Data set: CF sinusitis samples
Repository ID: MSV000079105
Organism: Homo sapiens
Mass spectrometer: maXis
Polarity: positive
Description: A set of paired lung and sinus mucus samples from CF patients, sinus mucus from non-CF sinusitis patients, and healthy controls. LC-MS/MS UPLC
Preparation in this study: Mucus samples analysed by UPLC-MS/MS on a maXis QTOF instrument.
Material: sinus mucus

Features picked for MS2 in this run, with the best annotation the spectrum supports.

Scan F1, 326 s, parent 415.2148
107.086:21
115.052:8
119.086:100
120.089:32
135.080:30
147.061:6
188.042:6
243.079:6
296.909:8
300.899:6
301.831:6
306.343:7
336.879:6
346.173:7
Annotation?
Composition C24H31O6+; not identified further.
Fragment ions: 119.086: C9H11+ | 107.086: C8H11+
Ranked candidates for C24H32O7 [M+H-H2O]+: COCC(Cc1ccc(OC)c(OC)c1)C(COC)Cc1cc(OC)c2c(c1)OCO2 0.10 | other 0.90

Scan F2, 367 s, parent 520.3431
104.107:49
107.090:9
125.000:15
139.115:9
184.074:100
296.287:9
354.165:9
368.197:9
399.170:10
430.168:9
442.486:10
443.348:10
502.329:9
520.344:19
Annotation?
Fragments are those of a lysophosphatidylcholine. Mass fits LPC 18:2, C26H50NO7P, as [M+H]+. The chain is known only by its carbons and double bonds.
Fragment ions: 520.344: C26H51NO7P+ (precursor) | 502.329: C26H49NO6P+ loss of H2O | 184.074: C5H15NO4P+ | 125.000: C2H6O4P+ | 104.107: C5H14NO+

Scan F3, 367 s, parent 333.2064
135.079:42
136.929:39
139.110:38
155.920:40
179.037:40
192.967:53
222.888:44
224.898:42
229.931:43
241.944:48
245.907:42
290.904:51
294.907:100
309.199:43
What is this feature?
Unknown.

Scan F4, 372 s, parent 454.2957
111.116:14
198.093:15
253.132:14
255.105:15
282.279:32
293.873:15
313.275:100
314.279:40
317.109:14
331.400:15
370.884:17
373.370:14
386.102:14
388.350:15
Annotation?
[M+H]+ of LPE 16:0, C21H44NO7P (rule-based lipid annotation).
Fragment ions: 313.275: C19H37O3+ loss of C2H8NO4P | 282.279: C18H36NO+ loss of C3H9O6P | 198.093: C13H12NO+

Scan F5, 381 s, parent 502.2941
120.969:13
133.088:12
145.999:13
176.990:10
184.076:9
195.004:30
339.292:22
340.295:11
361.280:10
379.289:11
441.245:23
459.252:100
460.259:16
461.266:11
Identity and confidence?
Composition C23H46NNaO7P+; not identified further. Class: Glycerophospholipids.
Fragment ions: 461.266: C21H43NaO7P+ loss of C2H3N | 459.252: C21H41NaO7P+ loss of C2H5N | 339.292: C21H39O3+ loss of C2H7NNaO4P | 195.004: C3H9NaO6P+ | 184.076: C12H10NO+ | 145.999: C2H6NNaO3P+ | 120.969: C2H2O4P+

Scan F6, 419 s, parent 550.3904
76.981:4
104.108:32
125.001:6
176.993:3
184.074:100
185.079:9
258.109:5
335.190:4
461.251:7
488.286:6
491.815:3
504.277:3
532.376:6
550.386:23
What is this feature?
[M+H]+ of LPC 20:1, C28H56NO7P (rule-based lipid annotation).
Fragment ions: 550.386: C28H57NO7P+ (precursor) | 532.376: C28H55NO6P+ loss of H2O | 184.074: C5H15NO4P+ | 125.001: C2H6O4P+ | 104.108: C5H14NO+

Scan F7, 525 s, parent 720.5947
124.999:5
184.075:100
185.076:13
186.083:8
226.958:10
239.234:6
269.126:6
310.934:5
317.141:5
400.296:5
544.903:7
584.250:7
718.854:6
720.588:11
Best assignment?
ether phosphatidylcholine; PC O-32:0; C40H82NO7P; [M+H]+.
Fragment ions: 720.588: C40H83NO7P+ (precursor) | 184.075: C5H15NO4P+ | 124.999: C2H6O4P+

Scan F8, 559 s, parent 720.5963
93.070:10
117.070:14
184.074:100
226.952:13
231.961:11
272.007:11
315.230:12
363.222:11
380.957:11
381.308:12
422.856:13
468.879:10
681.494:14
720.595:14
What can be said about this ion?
ether phosphatidylcholine; PC O-32:0; C40H82NO7P; [M+H]+. Only the total of carbons and double bonds is known.
Fragment ions: 720.595: C40H83NO7P+ (precursor) | 184.074: C5H15NO4P+ | 117.070: C9H9+ | 93.070: C7H9+

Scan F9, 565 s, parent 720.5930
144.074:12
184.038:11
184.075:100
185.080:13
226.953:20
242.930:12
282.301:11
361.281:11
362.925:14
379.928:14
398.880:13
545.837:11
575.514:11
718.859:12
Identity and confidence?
Lipid: PC O-32:0 (C40H82NO7P, [M+H]+).
Fragment ions: 184.075: C5H15NO4P+ | 184.038: C4H11NO5P+

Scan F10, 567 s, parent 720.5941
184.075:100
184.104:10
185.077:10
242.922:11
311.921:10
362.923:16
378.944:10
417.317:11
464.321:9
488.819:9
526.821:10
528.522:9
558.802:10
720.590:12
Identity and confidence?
Lipid: PC O-32:0 (C40H82NO7P, [M+H]+).
Fragment ions: 720.590: C40H83NO7P+ (precursor) | 417.317: C23H46O4P+ | 184.075: C5H15NO4P+

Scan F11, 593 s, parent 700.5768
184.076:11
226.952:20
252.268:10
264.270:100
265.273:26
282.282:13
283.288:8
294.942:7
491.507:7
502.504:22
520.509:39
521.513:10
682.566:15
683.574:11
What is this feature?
Fragments are those of a hexosylceramide. Mass fits HexCer 18:1;O2/16:0, C40H77NO8, as [M+H]+.
Fragment ions: 682.566: C40H76NO7+ loss of H2O | 520.509: C34H66NO2+ loss of C6H12O6 | 282.282: C18H36NO+ | 264.270: C18H34N+

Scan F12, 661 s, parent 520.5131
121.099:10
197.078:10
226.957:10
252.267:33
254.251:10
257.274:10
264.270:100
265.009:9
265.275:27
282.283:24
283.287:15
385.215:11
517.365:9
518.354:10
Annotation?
Head-group and chain ions give ceramide: Cer 18:1;O2/16:0, C34H67NO3, [M+H-H2O]+.
Fragment ions: 264.270: C18H34N+ | 254.251: C16H32NO+

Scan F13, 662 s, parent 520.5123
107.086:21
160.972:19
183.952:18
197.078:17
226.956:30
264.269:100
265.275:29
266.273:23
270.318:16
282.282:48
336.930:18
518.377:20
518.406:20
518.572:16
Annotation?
Head-group and chain ions give ceramide: Cer 18:1;O2/16:0, C34H67NO3, [M+H-H2O]+.
Fragment ions: 270.318: C18H40N+ | 264.269: C18H34N+ | 107.086: C8H11+
